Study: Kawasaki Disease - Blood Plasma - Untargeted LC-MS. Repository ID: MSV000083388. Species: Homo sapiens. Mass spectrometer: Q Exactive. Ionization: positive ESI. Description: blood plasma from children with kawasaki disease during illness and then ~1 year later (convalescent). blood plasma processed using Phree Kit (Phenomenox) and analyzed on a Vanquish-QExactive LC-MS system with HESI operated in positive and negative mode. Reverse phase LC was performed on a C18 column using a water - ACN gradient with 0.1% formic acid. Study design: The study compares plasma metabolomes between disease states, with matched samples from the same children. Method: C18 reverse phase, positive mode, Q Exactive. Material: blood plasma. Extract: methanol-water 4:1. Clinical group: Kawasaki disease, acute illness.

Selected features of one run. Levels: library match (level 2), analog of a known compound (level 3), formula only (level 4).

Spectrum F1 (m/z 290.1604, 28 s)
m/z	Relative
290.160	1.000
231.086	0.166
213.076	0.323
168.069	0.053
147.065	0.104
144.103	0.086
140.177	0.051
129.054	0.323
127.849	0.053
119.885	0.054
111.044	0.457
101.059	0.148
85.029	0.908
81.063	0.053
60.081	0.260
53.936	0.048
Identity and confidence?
CAR 6:1;O2, C13H23NO6, [M+H]+ (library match).
Fragment ions: 60.081 = C3H10N+ | 85.029 = C4H5O2+ | 101.059 = C5H9O2+ | 111.044 = C6H7O2+ | 129.054 = C6H9O3+ | 144.103 = C7H14NO2+ | 213.076 = C10H13O5+ | 231.086 = C10H15O6+ | 290.160 = C13H24NO6+ precursor

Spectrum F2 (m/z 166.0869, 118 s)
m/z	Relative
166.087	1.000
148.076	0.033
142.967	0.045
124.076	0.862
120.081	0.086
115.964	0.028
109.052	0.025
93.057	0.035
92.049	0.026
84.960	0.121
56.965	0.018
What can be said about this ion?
Putatively Methacetin (C9H11NO2, [M+H]+): O=C(C)Nc1ccc(OC)cc1.
Fragment ions: 92.049 = C6H6N+ | 124.076 = C7H10NO+ | 148.076 = C9H10NO+ | 166.087 = C9H12NO2+ precursor

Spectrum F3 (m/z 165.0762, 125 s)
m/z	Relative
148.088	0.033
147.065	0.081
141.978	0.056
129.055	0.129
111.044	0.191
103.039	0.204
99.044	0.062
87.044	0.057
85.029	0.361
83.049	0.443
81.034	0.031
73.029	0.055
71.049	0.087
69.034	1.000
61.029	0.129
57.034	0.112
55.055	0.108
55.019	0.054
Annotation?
The ion is C6H13O5+. (p = 1.00).
Fragment ions: 55.019 = C3H3O+ | 55.055 = C4H7+ | 57.034 = C3H5O+ | 61.029 = C2H5O2+ | 69.034 = C4H5O+ | 71.049 = C4H7O+ | 73.029 = C3H5O2+ | 83.049 = C5H7O+ | 85.029 = C4H5O2+ | 87.044 = C4H7O2+ | 99.044 = C5H7O2+ | 103.039 = C4H7O3+ | 111.044 = C6H7O2+ | 129.055 = C6H9O3+ | 147.065 = C6H11O4+

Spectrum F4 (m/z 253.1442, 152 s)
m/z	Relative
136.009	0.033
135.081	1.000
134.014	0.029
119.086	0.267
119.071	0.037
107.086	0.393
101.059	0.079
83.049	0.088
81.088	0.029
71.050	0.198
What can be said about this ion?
Ion C14H21O4+, likely [M+H]+ of C14H20O4; structure open. (p = 0.93).
Chance of each structure for C14H20O4 [M+H]+: Cc1ccc(C2OCC(CO)(CO)CO2)cc1C 0.40 | none of these 0.60
Fragment ions: 71.050 = C4H7O+ | 83.049 = C5H7O+ | 101.059 = C5H9O2+ | 107.086 = C8H11+ | 119.086 = C9H11+ | 135.081 = C9H11O+

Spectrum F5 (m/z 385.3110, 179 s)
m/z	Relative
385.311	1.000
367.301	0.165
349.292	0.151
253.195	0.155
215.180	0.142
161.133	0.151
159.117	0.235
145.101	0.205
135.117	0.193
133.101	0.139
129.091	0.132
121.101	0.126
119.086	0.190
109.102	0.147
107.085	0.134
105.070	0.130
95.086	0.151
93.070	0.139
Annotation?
The ion is C26H41O2+. Likely class: Steroids and steroid derivatives. (p = 1.00).
Fragment ions: 93.070 = C7H9+ | 95.086 = C7H11+ | 105.070 = C8H9+ | 107.085 = C8H11+ | 109.102 = C8H13+ | 119.086 = C9H11+ | 121.101 = C9H13+ | 129.091 = C7H13O2+ | 133.101 = C10H13+ | 135.117 = C10H15+ | 145.101 = C11H13+ | 159.117 = C12H15+ | 161.133 = C12H17+ | 215.180 = C16H23+ | 253.195 = C19H25+ | 349.292 = C26H37+ | 367.301 = C26H39O+ | 385.311 = C26H41O2+ precursor

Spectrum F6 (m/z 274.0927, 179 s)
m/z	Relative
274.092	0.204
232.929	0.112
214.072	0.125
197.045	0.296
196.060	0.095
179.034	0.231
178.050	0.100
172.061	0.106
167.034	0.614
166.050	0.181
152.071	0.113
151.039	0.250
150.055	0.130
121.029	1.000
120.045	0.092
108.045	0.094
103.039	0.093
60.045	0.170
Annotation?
The ion is C11H16NO7+. (p = 1.00).
Fragment ions: 60.045 = C2H6NO+ | 103.039 = C4H7O3+ | 108.045 = C6H6NO+ | 120.045 = C7H6NO+ | 121.029 = C7H5O2+ | 150.055 = C8H8NO2+ | 151.039 = C8H7O3+ | 152.071 = C8H10NO2+ | 166.050 = C8H8NO3+ | 167.034 = C8H7O4+ | 172.061 = C7H10NO4+ | 178.050 = C9H8NO3+ | 179.034 = C9H7O4+ | 196.060 = C9H10NO4+ | 197.045 = C9H9O5+ | 214.072 = C9H12NO5+ | 274.092 = C11H16NO7+ precursor

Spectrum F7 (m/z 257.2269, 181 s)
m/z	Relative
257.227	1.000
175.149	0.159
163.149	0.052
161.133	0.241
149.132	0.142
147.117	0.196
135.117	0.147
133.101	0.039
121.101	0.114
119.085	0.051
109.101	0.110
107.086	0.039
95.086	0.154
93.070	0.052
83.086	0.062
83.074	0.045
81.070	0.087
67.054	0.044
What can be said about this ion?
The ion is C19H29+. (p = 1.00).
Chance of each structure: Androstane-3,17-diol, CC12CCC3C(CCC4CC(O)CCC43C)C1CCC2O as [M+H-2H2O]+ 0.08 | CC12CCCC1C1CC=C3CC(O)CCC3(C)C1CC2 as [M+H-H2O]+ 0.08 | CC12CCCC=C1CCC1C2CCC2(C)C(O)CCC12 as [M+H-H2O]+ 0.08 | none of these 0.76
Fragment ions: 67.054 = C5H7+ | 81.070 = C6H9+ | 83.086 = C6H11+ | 93.070 = C7H9+ | 95.086 = C7H11+ | 107.086 = C8H11+ | 109.101 = C8H13+ | 119.085 = C9H11+ | 121.101 = C9H13+ | 133.101 = C10H13+ | 135.117 = C10H15+ | 147.117 = C11H15+ | 149.132 = C11H17+ | 161.133 = C12H17+ | 163.149 = C12H19+ | 175.149 = C13H19+ | 257.227 = C19H29+ precursor

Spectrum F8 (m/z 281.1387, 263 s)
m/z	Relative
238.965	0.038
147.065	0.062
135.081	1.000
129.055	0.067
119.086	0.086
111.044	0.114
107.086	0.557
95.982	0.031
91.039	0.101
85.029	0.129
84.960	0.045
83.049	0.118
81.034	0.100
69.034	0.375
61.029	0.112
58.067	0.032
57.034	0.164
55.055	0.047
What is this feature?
The ion is C15H21O5+. (p = 1.00).
Chance of each structure for C15H22O6 [M+H-H2O]+: Cc1ccc(C2OC(CO)C(O)C(C(O)CO)O2)cc1C 0.27 | Cc1ccc(C2OCC(O)C(C(O)C(O)CO)O2)cc1C 0.09 | Cc1ccc(C2OCC(O)C(C(O)C(O)CO)O2)c(C)c1 0.07 | none of these 0.57
Fragment ions: 55.055 = C4H7+ | 57.034 = C3H5O+ | 61.029 = C2H5O2+ | 69.034 = C4H5O+ | 81.034 = C5H5O+ | 83.049 = C5H7O+ | 85.029 = C4H5O2+ | 91.039 = C3H7O3+ | 107.086 = C8H11+ | 111.044 = C6H7O2+ | 119.086 = C9H11+ | 129.055 = C6H9O3+ | 135.081 = C9H11O+ | 147.065 = C6H11O4+

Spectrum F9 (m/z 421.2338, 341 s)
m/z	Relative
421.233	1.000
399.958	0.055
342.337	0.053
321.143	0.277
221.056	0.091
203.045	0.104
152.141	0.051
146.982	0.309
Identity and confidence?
Ion C18H39NaO7P+, likely [M+Na]+ of C18H39O7P; structure open. (p = 0.98).
Chance of each structure for C18H39O7P [M+Na]+: Tri(butoxyethyl)phosphate, CCCCOCCOP(=O)(OCCOCCCC)OCCOCCCC 0.17 | none of these 0.83
Fragment ions: 146.982 = C2H5NaO4P+ | 203.045 = C6H13NaO4P+ | 321.143 = C12H27NaO6P+ | 421.233 = C18H39NaO7P+ precursor

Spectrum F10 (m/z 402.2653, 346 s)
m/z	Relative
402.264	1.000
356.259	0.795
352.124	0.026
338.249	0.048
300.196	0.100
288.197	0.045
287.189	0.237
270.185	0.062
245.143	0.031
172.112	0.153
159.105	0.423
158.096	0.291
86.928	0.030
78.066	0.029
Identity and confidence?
Ion C24H36NO4+, likely [M+H]+ of C24H35NO4; structure open. Likely class: Carboxylic acids and derivatives. (p = 0.97).
Fragment ions: 158.096 = C11H12N+ | 159.105 = C11H13N+• | 172.112 = C12H14N+ | 270.185 = C18H24NO+ | 287.189 = C18H25NO2+• | 288.197 = C18H26NO2+ | 300.196 = C19H26NO2+ | 338.249 = C23H32NO+ | 356.259 = C23H34NO2+ | 402.264 = C24H36NO4+ precursor
